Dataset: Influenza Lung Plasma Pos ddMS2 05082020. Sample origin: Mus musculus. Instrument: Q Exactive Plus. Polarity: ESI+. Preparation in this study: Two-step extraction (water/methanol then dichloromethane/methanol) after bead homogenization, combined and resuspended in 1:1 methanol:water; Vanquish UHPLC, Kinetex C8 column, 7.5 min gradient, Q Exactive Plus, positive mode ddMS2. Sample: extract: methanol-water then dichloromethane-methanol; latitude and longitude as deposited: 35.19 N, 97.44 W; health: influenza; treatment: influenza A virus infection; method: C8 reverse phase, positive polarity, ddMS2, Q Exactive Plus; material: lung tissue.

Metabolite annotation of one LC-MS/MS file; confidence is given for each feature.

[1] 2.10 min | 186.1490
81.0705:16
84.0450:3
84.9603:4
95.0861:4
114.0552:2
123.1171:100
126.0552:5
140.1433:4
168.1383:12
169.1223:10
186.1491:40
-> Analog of Geranic acid (CC(C)=CCCC(C)=CC(=O)O); mass difference +17.0265, +H3N. That gives C10H20NO2+. Reads as ammonia added, most simply the ammonium adduct of the same compound. The formula is firmer than the structure.

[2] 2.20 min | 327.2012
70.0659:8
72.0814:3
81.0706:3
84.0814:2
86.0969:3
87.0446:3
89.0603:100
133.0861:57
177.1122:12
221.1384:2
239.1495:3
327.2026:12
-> Composition C14H31O8+; not identified further. Confidence 1.00.

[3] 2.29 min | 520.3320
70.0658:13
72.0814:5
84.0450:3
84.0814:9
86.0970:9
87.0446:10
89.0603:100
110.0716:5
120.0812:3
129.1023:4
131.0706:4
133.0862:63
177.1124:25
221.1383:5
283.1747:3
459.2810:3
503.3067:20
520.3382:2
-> Composition C22H50NO12+; not identified further. Confidence 0.98.

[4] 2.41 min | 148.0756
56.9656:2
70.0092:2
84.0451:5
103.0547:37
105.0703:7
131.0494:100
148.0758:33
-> Composition C9H10NO+; not identified further. Confidence 1.00.

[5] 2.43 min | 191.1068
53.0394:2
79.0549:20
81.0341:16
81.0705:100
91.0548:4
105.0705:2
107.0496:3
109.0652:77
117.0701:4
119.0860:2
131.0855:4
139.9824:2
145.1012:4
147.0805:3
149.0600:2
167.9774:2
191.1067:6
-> Composition C12H15O2+; not identified further. Confidence 0.99.

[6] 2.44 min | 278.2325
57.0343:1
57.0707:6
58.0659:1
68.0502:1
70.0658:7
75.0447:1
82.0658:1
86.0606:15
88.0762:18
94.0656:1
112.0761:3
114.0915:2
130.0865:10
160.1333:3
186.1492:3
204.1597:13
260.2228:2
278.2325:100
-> C14H32NO4+; most likely C14H31NO4 as [M+H]+. No structure assigned. Confidence 0.98.
Possible structures for C14H31NO4 [M+H]+ (probability): 1-butoxy-3-[(3-butoxy-2-hydroxypropyl)amino]propan-2-ol, CCCCOCC(O)CNCC(O)COCCCC (44%) | none of these (56%)

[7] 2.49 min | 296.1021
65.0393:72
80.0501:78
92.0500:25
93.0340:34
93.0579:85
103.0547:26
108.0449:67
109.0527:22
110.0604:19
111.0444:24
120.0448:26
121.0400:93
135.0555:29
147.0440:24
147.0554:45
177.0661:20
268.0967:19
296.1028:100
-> C16H14N3O3+; most likely C16H13N3O3 as [M+H]+. No structure assigned. Confidence 0.81.

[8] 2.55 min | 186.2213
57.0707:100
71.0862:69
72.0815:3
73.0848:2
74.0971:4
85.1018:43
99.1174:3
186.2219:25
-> Composition C12H28N+; not identified further. Confidence 1.00.

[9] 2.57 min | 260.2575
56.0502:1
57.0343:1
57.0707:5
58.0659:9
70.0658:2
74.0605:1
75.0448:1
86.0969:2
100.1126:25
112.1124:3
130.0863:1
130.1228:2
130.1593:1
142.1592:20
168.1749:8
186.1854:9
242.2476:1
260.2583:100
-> C15H34NO2+; most likely C15H33NO2 as [M+H]+. No structure assigned. Confidence 0.96.
Possible structures for C15H33NO2 [M+H]+ (probability): 1-butoxy-3-(dibutylamino)propan-2-ol, CCCCOCC(O)CN(CCCC)CCCC (45%) | none of these (55%)

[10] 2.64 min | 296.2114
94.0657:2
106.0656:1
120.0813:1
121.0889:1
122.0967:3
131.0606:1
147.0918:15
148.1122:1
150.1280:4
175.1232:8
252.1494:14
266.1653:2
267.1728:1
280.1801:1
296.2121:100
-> C19H26N3+; most likely C19H25N3 as [M+H]+. No structure assigned. Confidence 1.00.
Possible structures for C19H25N3 [M+H]+ (probability): CCNc1ccc(C(=N)c2ccc(N(CC)CC)cc2)cc1 (in silico) (17%) | CCN(CC)c1ccc(C(=N)c2ccc(N(C)C)cc2)cc1 (11%) | none of these (72%)

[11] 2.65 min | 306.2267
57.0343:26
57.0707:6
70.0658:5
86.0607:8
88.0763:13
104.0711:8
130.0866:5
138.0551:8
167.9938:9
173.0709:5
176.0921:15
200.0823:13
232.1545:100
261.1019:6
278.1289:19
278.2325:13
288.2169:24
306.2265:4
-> C15H32NO5+; most likely C15H31NO5 as [M+H]+. No structure assigned. Confidence 0.83.
Possible structures for C15H31NO5 [M+H]+ (probability): CCCCOCC(O)CN(C=O)CC(O)COCCCC (in silico) (14%) | none of these (86%)

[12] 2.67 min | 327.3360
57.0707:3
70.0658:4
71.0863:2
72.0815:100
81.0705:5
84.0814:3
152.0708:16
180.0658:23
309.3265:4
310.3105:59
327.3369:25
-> C20H43N2O+; most likely C20H42N2O as [M+H]+. No structure assigned. Confidence 0.97.

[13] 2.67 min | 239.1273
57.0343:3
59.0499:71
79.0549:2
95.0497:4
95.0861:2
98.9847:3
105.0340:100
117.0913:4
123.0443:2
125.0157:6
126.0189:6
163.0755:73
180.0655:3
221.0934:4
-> C13H19O4+; most likely C13H18O4 as [M+H]+. No structure assigned. Confidence 0.96.
Possible structures for C13H18O4 [M+H]+ (probability): 2-[2-(2-methoxyethoxy)ethoxy]-1-phenylethanone, COCCOCCOCC(=O)c1ccccc1 (14%) | 1-(2-hydroxypropoxy)propan-2-yl benzoate, CC(O)COCC(C)OC(=O)c1ccccc1 (9%) | none of these (77%)

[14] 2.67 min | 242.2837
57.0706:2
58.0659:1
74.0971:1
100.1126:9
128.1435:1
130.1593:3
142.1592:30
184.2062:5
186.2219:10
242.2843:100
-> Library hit: Tetrabutylammonium; C16H36N; [M]+; CCCC[N+](CCCC)(CCCC)CCCC. No standard was run, so an isomer is possible.

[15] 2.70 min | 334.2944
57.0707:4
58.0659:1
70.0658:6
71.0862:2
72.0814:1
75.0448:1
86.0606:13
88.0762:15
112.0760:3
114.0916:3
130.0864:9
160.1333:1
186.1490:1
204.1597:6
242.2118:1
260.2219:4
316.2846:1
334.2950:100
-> Composition C18H40NO4+; not identified further. Confidence 1.00.

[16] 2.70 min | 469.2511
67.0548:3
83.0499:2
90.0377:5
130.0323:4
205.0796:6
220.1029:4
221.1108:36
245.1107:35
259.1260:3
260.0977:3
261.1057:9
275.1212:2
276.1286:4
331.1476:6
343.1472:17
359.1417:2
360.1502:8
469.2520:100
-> No confident match or formula.

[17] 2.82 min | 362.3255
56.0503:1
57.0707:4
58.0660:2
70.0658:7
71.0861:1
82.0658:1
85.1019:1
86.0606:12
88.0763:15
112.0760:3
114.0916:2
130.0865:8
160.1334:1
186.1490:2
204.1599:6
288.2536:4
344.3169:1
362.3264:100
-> Composition C20H44NO4+; not identified further. Confidence 0.99.

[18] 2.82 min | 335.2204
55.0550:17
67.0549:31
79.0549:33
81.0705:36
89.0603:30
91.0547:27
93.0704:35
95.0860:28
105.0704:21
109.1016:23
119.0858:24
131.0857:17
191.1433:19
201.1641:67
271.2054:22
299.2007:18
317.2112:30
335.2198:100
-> Level 3: related to the [M+H-H2O]+ ion of alprostadil, CCCCCC(O)C=CC1C(O)CC(=O)C1CCCCCCC(=O)O, with -H2 (-2.0157 Da). That gives C20H31O4+. Treat the relationship as a lead only.

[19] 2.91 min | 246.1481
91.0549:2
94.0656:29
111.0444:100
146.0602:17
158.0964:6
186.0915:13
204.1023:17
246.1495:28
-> C15H20NO2+; most likely C15H19NO2 as [M+H]+. No structure assigned. Confidence 0.82.

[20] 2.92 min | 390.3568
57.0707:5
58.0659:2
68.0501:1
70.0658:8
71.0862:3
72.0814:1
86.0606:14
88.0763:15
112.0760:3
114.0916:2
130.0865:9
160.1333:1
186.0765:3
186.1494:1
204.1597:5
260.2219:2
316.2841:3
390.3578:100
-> Composition C22H48NO4+; not identified further. Confidence 0.99.

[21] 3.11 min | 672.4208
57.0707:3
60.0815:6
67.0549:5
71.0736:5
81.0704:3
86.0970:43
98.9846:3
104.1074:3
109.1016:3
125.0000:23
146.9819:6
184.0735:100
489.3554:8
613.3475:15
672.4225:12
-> Composition C33H64NNaO9P+; not identified further. This ion alone may not settle the call. Confidence 0.97.

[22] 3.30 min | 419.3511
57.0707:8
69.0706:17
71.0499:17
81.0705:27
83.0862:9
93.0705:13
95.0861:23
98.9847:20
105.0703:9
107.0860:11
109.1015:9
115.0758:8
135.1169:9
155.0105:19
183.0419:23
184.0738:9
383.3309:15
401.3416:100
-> Composition C27H47O3+; not identified further. Confidence 1.00.

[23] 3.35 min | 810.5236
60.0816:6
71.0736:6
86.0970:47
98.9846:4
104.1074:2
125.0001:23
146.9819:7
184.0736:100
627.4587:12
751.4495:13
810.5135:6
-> Composition C44H77NO10P+; not identified further. Confidence 0.99.
Possible structures (probability): CCCCCC=CCC1C=CC(=O)C1=CC1OC1CCCC(=O)OC(COC(=O)CCCCCCCCCCCCCCC)COP(=O)(O)OCC[N+](C)(C)C as [M]+ (9%) | CCC=CCC=CC=CC(O)CCCCCCCC(=O)OCC(COP(=O)(O)OCC[N+](C)(C)C)OC(=O)CCCCCCCCc1oc(CCC)c(C)c1C as [M+H]+ (5%) | CCC=CCC=CC=CC(O)CCCCCCCC(=O)OC(COC(=O)CCCCCCCCc1oc(CCC)c(C)c1C)COP(=O)(O)OCC[N+](C)(C)C as [M+H]+ (4%) | CCC=CCC(O)C=CC=CCCCCCCCC(=O)OCC(COP(=O)(O)OCC[N+](C)(C)C)OC(=O)CCCCCCCCc1oc(CCC)c(C)c1C as [M+H]+ (3%) | none of these (79%)

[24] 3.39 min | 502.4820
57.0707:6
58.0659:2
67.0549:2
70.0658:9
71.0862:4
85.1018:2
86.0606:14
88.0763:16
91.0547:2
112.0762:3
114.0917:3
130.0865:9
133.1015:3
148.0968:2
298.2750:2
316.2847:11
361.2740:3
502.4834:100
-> C30H64NO4+; most likely C30H63NO4 as [M+H]+. No structure assigned. Confidence 0.91.
Possible structures for C30H63NO4 [M+H]+ (probability): CCCCCCCCCCCCOCC(O)CNCC(O)COCCCCCCCCCCCC (in silico) (20%) | none of these (80%)

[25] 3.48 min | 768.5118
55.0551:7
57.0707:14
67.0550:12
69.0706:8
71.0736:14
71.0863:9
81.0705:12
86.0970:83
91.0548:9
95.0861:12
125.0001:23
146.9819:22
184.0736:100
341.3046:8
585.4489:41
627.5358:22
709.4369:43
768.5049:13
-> Composition C40H76NNaO9P+; not identified further. This ion alone may not settle the call. Confidence 0.93.

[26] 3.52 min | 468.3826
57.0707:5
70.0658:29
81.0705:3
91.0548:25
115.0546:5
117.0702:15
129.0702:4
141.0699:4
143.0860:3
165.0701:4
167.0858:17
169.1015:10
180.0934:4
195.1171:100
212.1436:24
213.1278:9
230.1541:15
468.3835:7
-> Tentative composition C31H50NO2+. Confidence 0.74.

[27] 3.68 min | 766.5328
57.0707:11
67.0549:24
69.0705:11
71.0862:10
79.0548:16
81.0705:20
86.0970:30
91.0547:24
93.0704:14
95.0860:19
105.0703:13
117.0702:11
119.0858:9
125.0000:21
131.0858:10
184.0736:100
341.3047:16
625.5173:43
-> Composition C43H77NO8P+; not identified further. Confidence 0.98.

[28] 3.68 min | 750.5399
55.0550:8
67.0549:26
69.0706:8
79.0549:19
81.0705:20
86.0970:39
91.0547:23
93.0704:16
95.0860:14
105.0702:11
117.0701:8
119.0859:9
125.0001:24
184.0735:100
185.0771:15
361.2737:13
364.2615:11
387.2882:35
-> Composition C41H78NNaO7P+; not identified further. This ion alone may not settle the call. Confidence 0.96.

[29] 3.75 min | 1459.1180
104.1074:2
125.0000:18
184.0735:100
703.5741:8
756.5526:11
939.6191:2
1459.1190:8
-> Unassigned.

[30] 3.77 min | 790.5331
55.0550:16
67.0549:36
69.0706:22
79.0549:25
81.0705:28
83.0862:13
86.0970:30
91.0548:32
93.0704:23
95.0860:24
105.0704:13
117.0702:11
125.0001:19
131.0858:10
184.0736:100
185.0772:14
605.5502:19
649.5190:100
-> Composition C45H77NO8P+; not identified further. Confidence 1.00.

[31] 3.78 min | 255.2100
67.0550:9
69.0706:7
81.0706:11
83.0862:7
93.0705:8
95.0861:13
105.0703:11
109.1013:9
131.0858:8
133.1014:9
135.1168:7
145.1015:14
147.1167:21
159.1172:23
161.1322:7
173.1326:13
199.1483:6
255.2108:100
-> Composition C19H27+; not identified further. Confidence 1.00.
Possible structures for C19H30O2 [M+H-2H2O]+ (probability): CC12C=CCC1C1C(O)CC3CC(O)CCC3(C)C1CC2 (10%) | none of these (90%)
